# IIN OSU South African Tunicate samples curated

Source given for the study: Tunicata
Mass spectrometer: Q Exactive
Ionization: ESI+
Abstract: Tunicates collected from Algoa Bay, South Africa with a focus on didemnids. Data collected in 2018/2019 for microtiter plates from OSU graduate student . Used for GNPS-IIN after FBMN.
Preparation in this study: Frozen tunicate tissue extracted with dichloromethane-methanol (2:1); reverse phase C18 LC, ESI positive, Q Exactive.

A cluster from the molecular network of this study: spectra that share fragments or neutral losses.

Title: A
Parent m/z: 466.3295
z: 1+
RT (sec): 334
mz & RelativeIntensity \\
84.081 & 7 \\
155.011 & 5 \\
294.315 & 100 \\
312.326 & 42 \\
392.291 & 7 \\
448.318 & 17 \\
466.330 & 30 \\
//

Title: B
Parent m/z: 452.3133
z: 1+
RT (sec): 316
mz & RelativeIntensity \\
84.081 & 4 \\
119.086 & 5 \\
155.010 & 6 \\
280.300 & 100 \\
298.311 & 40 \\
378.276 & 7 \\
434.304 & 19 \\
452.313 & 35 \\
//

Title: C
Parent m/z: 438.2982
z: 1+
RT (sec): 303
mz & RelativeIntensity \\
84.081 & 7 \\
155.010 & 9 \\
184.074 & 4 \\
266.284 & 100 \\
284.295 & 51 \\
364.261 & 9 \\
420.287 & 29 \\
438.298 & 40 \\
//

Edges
C to B: +14.015, +CH2
B to A: +14.016, +CH2

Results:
B: Level 3: C22H46NO6P | [M+H]+ | LPE O-17:1 or isomer.
C: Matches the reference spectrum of LPE O-16:1: C21H44NO6P, ion [M+H]+.
A: C23H49NO6P+; most likely C23H48NO6P as [M+H]+. No structure assigned.
